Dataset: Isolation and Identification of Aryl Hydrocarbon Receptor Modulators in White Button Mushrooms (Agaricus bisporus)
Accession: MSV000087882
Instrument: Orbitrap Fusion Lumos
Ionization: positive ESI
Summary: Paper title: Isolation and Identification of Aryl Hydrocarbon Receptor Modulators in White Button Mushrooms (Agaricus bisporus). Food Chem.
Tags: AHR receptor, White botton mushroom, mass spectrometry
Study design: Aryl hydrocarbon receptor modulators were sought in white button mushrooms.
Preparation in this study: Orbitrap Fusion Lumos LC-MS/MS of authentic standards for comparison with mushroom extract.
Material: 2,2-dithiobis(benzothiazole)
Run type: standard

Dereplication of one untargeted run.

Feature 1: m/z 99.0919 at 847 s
99.092 698 C5H11N2+ precursor
82.065 381 C5H8N+ (NH3 lost)
81.045 51
72.938 50
72.081 112 C4H10N+ (HCN lost)
72.045 258
71.061 80 C3H7N2+ (C2H4 lost)
67.042 100
67.030 46
59.037 58
58.065 301 C3H8N+ (C2H3N lost)
58.029 324
57.935 43
57.058 62
57.045 287 C2H5N2+ (C3H6 lost)
56.050 999 C3H6N+ (C2H5N lost)
55.054 232 C4H7+ (CH4N2 lost)
55.018 43
54.034 124 C3H4N+ (C2H7N lost)
Ion formula C5H11N2+; adduct and structure open.

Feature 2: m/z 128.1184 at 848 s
128.118 238 C6H14N3+ precursor
111.092 999 C6H11N2+ (NH3 lost)
111.056 68
100.087 44 C4H10N3+ (C2H4 lost)
86.060 178
85.076 80 C4H9N2+ (C2H5N lost)
84.081 89 C5H10N+ (CH4N2 lost)
83.060 95 C4H7N2+ (C2H7N lost)
82.065 49 C5H8N+ (CH6N2 lost)
72.081 71 C4H10N+ (C2H4N2 lost)
70.065 663 C4H8N+ (C2H6N2 lost)
68.050 46 C4H6N+ (C2H8N2 lost)
59.061 85 C2H7N2+ (C4H7N lost)
58.065 350 C3H8N+ (C3H6N2 lost)
57.045 74 C2H5N2+ (C4H9N lost)
56.050 91 C3H6N+ (C3H8N2 lost)
55.055 121 C4H7+ (C2H7N3 lost)
53.039 51 C4H5+ (C2H9N3 lost)
Ion formula C6H14N3+; adduct and structure open.
Chance of each structure for C6H13N3 [M+H]+: 3-(3-aminopropylamino)propanenitrile, N#CCCNCCCN, p=8%; (2-methyl-1,4,5,6-tetrahydropyrimidin-6-yl)methanamine, CC1=NCCC(CN)N1, p=6%; something else, p=86%

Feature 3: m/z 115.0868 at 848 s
115.087 301 C5H11N2O+ precursor
98.097 119
98.060 124 C5H8NO+ (NH3 lost)
97.076 106 C5H9N2+ (H2O lost)
74.060 170 C3H8NO+ (C2H3N lost)
73.084 87
73.076 97 C3H9N2+ (C2H2O lost)
73.040 93 C2H5N2O+ (C3H6 lost)
72.081 999 C4H10N+ (HNCO lost)
71.061 57 C3H7N2+ (C2H4O lost)
70.065 439 C4H8N+ (CH3NO lost)
67.029 163 C3H3N2+ (C2H8O lost)
58.065 123 C3H8N+ (C2H3NO lost)
57.935 57
57.058 237
57.034 69 C3H5O+ (C2H6N2 lost)
56.058 67
56.050 425 C3H6N+ (C2H5NO lost)
55.055 647 C4H7+ (CH4N2O lost)
55.018 46 C3H3O+ (C2H8N2 lost)
53.039 79 C4H5+ (CH6N2O lost)
Likely formula C5H10N2O ([M+H]+, ion C5H11N2O+).

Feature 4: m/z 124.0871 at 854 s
124.087 999 C6H10N3+ precursor
108.082 17
107.061 109 C6H7N2+ (NH3 lost)
97.076 60
96.070 14
96.045 36
94.065 14
85.110 15
83.061 263 C4H7N2+ (C2H3N lost)
82.065 15
82.053 23
81.045 199 C4H5N2+ (C2H5N lost)
80.050 83 C5H6N+ (CH4N2 lost)
70.065 15
69.045 18 C3H5N2+ (C3H5N lost)
68.050 61
67.042 17
67.029 16 C3H3N2+ (C3H7N lost)
66.034 15 C4H4N+ (C2H6N2 lost)
56.050 168 C3H6N+ (C3H4N2 lost)
54.034 222 C3H4N+ (C3H6N2 lost)
53.039 48
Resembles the [M+H]+ spectrum of 5-methylcytosine (Cc1cnc(=O)[nH]c1N, m/z 126.0662); the precursor differs by +CH2 -O. Formula C6H9N3, [M+H]+. The formula is firmer than the structure.

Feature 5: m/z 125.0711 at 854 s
125.071 377 C6H9N2O+ precursor
110.085 135
109.076 115
108.081 250
98.097 104
97.076 212 C5H9N2+ (CO lost)
95.061 142 C5H7N2+ (CH2O lost)
93.057 75
84.081 254
84.056 134
84.045 137 C4H6NO+ (C2H3N lost)
83.061 999 C4H7N2+ (C2H2O lost)
82.066 193 C5H8N+ (HNCO lost)
81.045 70 C4H5N2+ (C2H4O lost)
80.050 96 C5H6N+ (CH3NO lost)
70.065 218 C4H8N+ (C2HNO lost)
69.045 99 C3H5N2+ (C3H4O lost)
68.050 71 C4H6N+ (C2H3NO lost)
56.050 553 C3H6N+ (C3H3NO lost)
55.055 275 C4H7+ (C2H2N2O lost)
54.034 126 C3H4N+ (C3H5NO lost)
53.039 111 C4H5+ (C2H4N2O lost)
Likely formula C6H8N2O ([M+H]+, ion C6H9N2O+).

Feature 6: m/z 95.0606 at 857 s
95.061 999 C5H7N2+ precursor
93.070 73
69.058 65
68.050 195 C4H6N+ (HCN lost)
67.054 298
66.034 63 C4H4N+ (CH3N lost)
55.055 139 C4H7+ (CN2 lost)
54.034 517 C3H4N+ (C2H3N lost)
52.018 75 C3H2N+ (C2H5N lost)
51.023 99 C4H3+ (CH4N2 lost)
Ion formula C5H7N2+; adduct and structure open.

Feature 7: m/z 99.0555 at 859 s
99.056 999 C4H7N2O+ precursor
82.065 357
81.045 39 C4H5N2+ (H2O lost)
72.938 35
72.081 95
72.045 176 C3H6NO+ (HCN lost)
71.061 72 C3H7N2+ (CO lost)
70.066 56
67.042 62
58.065 194
58.029 211 C2H4NO+ (C2H3N lost)
57.058 46
57.045 180 C2H5N2+ (C2H2O lost)
56.050 683 C3H6N+ (HNCO lost)
55.055 152
55.038 30
54.034 100 C3H4N+ (CH3NO lost)
Ion formula C4H7N2O+; adduct and structure open.

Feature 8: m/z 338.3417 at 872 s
148.173 127
135.117 121 C10H15+
121.102 160 C9H13+
114.092 126 C6H12NO+
111.117 132 C8H15+
111.080 116 C7H11O+
109.102 206 C8H13+
107.086 126 C8H11+
100.076 157 C5H10NO+
97.101 500 C7H13+
97.065 138 C6H9O+
95.086 376 C7H11+
93.070 163 C7H9+
83.086 672 C6H11+
81.070 353 C6H9+
79.055 91 C6H7+
72.081 139 C4H10N+
71.086 330 C5H11+
69.070 959 C5H9+
67.055 221 C5H7+
57.070 827 C4H9+
55.055 999 C4H7+
Likely formula C22H43NO ([M+H]+, ion C22H44NO+). Class: Fatty Acyls.

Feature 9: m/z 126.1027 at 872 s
126.103 944 C6H12N3+ precursor
109.076 275 C6H9N2+ (NH3 lost)
97.076 41 C5H9N2+ (CH3N lost)
86.084 119
85.076 226 C4H9N2+ (C2H3N lost)
84.960 50
84.081 46 C5H10N+ (CH2N2 lost)
83.061 82 C4H7N2+ (C2H5N lost)
82.065 175 C5H8N+ (CH4N2 lost)
81.045 86 C4H5N2+ (C2H7N lost)
70.065 143 C4H8N+ (C2H4N2 lost)
68.050 999 C4H6N+ (C2H6N2 lost)
59.061 940 C2H7N2+ (C4H5N lost)
58.065 126 C3H8N+ (C3H4N2 lost)
57.935 43
56.050 143 C3H6N+ (C3H6N2 lost)
55.055 74 C4H7+ (C2H5N3 lost)
54.034 60 C3H4N+ (C3H8N2 lost)
53.039 43 C4H5+ (C2H7N3 lost)
Ion formula C6H12N3+; adduct and structure open.

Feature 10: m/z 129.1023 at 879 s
129.103 734 C6H13N2O+ precursor
112.096 229
112.076 603 C6H10NO+ (NH3 lost)
111.092 137 C6H11N2+ (H2O lost)
88.076 913 C4H10NO+ (C2H3N lost)
88.039 57
87.092 84 C4H11N2+ (C2H2O lost)
86.097 112 C5H12N+ (HNCO lost)
86.061 178 C4H8NO+ (C2H5N lost)
84.081 114 C5H10N+ (CH3NO lost)
84.045 160 C4H6NO+ (C2H7N lost)
83.061 285 C4H7N2+ (C2H6O lost)
72.081 139 C4H10N+ (C2H3NO lost)
71.049 528 C4H7O+ (C2H6N2 lost)
70.065 999 C4H8N+ (C2H5NO lost)
68.050 77 C4H6N+ (C2H7NO lost)
59.061 134 C2H7N2+ (C4H6O lost)
58.066 210 C3H8N+ (C3H5NO lost)
56.050 392 C3H6N+ (C3H7NO lost)
55.055 187 C4H7+ (C2H6N2O lost)
53.039 81 C4H5+ (C2H8N2O lost)
Ion formula C6H13N2O+; adduct and structure open.

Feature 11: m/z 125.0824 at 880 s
125.082 999 C5H9N4+ precursor
110.084 87
108.081 175
98.096 67
97.076 124
95.061 60
93.057 74
84.081 112
84.056 191 C3H6N3+ (C2H3N lost)
84.045 198
83.061 912 C4H7N2+ (CH2N2 lost)
82.065 141
81.045 77 C4H5N2+ (CH4N2 lost)
80.050 123
79.054 101
76.945 59
70.065 164 C4H8N+ (CHN3 lost)
69.070 62
69.045 136 C3H5N2+ (C2H4N2 lost)
56.050 267 C3H6N+ (C2H3N3 lost)
55.055 195
Ion formula C5H9N4+; adduct and structure open.

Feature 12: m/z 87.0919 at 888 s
87.092 999 C4H11N2+ precursor
70.065 694 C4H8N+ (NH3 lost)
59.061 65 C2H7N2+ (C2H4 lost)
58.065 60 C3H8N+ (CH3N lost)
Likely formula C4H10N2 ([M+H]+, ion C4H11N2+).
Chance of each structure for C4H10N2 [M+H]+: Piperazine, C1CNCCN1, p=41%; pyrrolidin-3-amine, NC1CCNC1, p=4%; something else, p=55%

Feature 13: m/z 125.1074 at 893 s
125.107 727 C7H13N2+ precursor
110.084 105
108.081 237 C7H10N+ (NH3 lost)
98.097 84 C6H12N+ (HCN lost)
97.076 122 C5H9N2+ (C2H4 lost)
95.060 134 C5H7N2+ (C2H6 lost)
84.081 169 C5H10N+ (C2H3N lost)
84.056 62
84.045 201
83.061 999 C4H7N2+ (C3H6 lost)
82.066 113 C5H8N+ (C2H5N lost)
82.053 68
80.050 129 C5H6N+ (C2H7N lost)
70.065 148 C4H8N+ (C3H5N lost)
69.045 150 C3H5N2+ (C4H8 lost)
68.050 66 C4H6N+ (C3H7N lost)
66.034 85 C4H4N+ (C3H9N lost)
57.935 70
56.050 417 C3H6N+ (C4H7N lost)
55.055 178 C4H7+ (C3H6N2 lost)
54.034 72 C3H4N+ (C4H9N lost)
53.039 130 C4H5+ (C3H8N2 lost)
Ion formula C7H13N2+; adduct and structure open.

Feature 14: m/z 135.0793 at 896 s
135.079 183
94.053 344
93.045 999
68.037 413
Unknown.

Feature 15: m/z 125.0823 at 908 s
125.082 407 C5H9N4+ precursor
110.084 98
109.076 51
108.081 152
108.056 66 C5H6N3+ (NH3 lost)
101.057 53
97.076 215
96.069 70
95.061 59
84.081 149
84.056 101 C3H6N3+ (C2H3N lost)
84.045 138
83.061 999 C4H7N2+ (CH2N2 lost)
82.065 119
80.050 124
70.065 94 C4H8N+ (CHN3 lost)
69.045 94 C3H5N2+ (C2H4N2 lost)
67.029 59 C3H3N2+ (C2H6N2 lost)
66.034 60 C4H4N+ (CH5N3 lost)
56.050 264 C3H6N+ (C2H3N3 lost)
55.055 74
54.034 85 C3H4N+ (C2H5N3 lost)
Ion formula C5H9N4+; adduct and structure open.

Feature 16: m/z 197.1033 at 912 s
197.103 89 C8H13N4O2+ precursor
179.093 207 C8H11N4O+ (H2O lost)
155.092 292 C6H11N4O+ (C2H2O lost)
137.082 327 C6H9N4+ (C2H4O2 lost)
113.082 999 C4H9N4+ (C4H4O2 lost)
96.056 205 C4H6N3+
95.061 202 C5H7N2+
71.061 356 C3H7N2+
69.045 66 C3H5N2+
68.050 133 C4H6N+
67.976 62
Likely formula C8H12N4O2 ([M+H]+, ion C8H13N4O2+).

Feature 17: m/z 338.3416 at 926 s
338.342 141 C22H44NO+ precursor
149.133 177 C11H17+
135.117 185 C10H15+
128.108 125 C7H14NO+
123.118 131 C9H15+
121.101 189 C9H13+
114.091 158 C6H12NO+
111.117 167 C8H15+
109.101 297 C8H13+
107.086 273 C8H11+
100.076 170 C5H10NO+
97.101 578 C7H13+
97.065 138 C6H9O+
95.086 514 C7H11+
93.070 231 C7H9+
83.086 792 C6H11+
81.070 468 C6H9+
71.086 311 C5H11+
69.070 999 C5H9+
67.055 248 C5H7+
57.070 950 C4H9+
55.054 836 C4H7+
FA 22:1 amide, C22H43NO, [M+H]+ (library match). Double-bond position and branching are not determined. Compound class: fatty acid amide.

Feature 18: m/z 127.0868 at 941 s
127.087 499 C6H11N2O+ precursor
110.097 213
110.061 386 C6H8NO+ (NH3 lost)
109.076 999 C6H9N2+ (H2O lost)
97.076 166 C5H9N2+ (CH2O lost)
87.068 145
86.060 242 C4H8NO+ (C2H3N lost)
85.076 135 C4H9N2+ (C2H2O lost)
84.081 441 C5H10N+ (HNCO lost)
83.061 210 C4H7N2+ (C2H4O lost)
82.065 423 C5H8N+ (CH3NO lost)
81.045 135 C4H5N2+ (C2H6O lost)
70.065 237 C4H8N+ (C2H3NO lost)
69.053 159
69.034 126 C4H5O+ (C2H6N2 lost)
68.050 315 C4H6N+ (C2H5NO lost)
67.935 353
59.061 246 C2H7N2+ (C4H4O lost)
58.066 246 C3H8N+ (C3H3NO lost)
56.050 467 C3H6N+ (C3H5NO lost)
55.055 189 C4H7+ (C2H4N2O lost)
54.034 157 C3H4N+ (C3H7NO lost)
Likely formula C6H10N2O ([M+H]+, ion C6H11N2O+).

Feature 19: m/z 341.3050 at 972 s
341.305 104 C21H41O3+ precursor
123.117 47 C9H15+
109.101 127 C8H13+
97.101 113 C7H13+
95.086 249 C7H11+
85.101 210 C6H13+
83.086 111 C6H11+
81.070 190 C6H9+
71.086 437 C5H11+
69.070 130 C5H9+
67.054 166 C5H7+
57.070 999 C4H9+
57.034 300 C3H5O+
55.054 155 C4H7+
Ion formula C21H41O3+; adduct and structure open. Class: Glycerolipids.

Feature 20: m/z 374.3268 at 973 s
282.278 87
149.132 178 C11H17+
135.117 372 C10H15+
123.117 114 C9H15+
121.101 564 C9H13+
111.117 94 C8H15+
109.101 481 C8H13+
107.086 268 C8H11+
97.102 501 C7H13+
97.065 133 C6H9O+
95.086 999 C7H11+
93.070 345 C7H9+
85.101 77 C6H13+
83.086 650 C6H11+
81.070 898 C6H9+
79.054 210 C6H7+
71.086 159 C5H11+
69.070 946
67.055 664
57.070 446
57.034 123
55.055 886
C21H40O4, [M+NH4]+: MG 18:1 or an isomer (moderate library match). Belongs to monoacylglycerol.

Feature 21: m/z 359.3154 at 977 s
202.077 48
123.117 54 C9H15+
111.117 76 C8H15+
109.101 168 C8H13+
97.101 193 C7H13+
95.086 438 C7H11+
85.101 260 C6H13+
83.086 156 C6H11+
81.070 255 C6H9+
71.086 464 C5H11+
69.070 137 C5H9+
67.055 219 C5H7+
57.070 999 C4H9+
57.034 89 C3H5O+
55.055 200 C4H7+
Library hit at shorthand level: MG 18:0 | C21H42O4 | [M+H]+. (monoacylglycerol)

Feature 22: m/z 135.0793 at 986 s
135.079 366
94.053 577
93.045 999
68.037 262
No confident match or formula.

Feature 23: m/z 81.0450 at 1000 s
81.045 309 C4H5N2+ precursor
79.054 91
54.034 999 C3H4N+ (HCN lost)
Ion formula C4H5N2+; adduct and structure open. May be an in-source fragment.

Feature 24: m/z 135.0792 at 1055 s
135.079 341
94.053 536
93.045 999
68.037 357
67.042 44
No confident match or formula.

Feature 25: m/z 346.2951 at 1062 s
346.293 206 C19H40NO4+ precursor
254.247 205
237.220 394
219.211 219 C16H27+
149.133 221 C11H17+
135.117 391 C10H15+
123.117 280 C9H15+
121.101 741 C9H13+
109.101 393 C8H13+
107.085 291 C8H11+
97.101 462 C7H13+
95.086 639 C7H11+
93.070 350 C7H9+
83.086 662 C6H11+
81.070 999 C6H9+
79.055 208 C6H7+
71.086 160 C5H11+
69.070 762 C5H9+
67.054 676 C5H7+
57.070 427 C4H9+
57.034 172 C3H5O+
55.054 670 C4H7+
Ion formula C19H40NO4+; adduct and structure open.
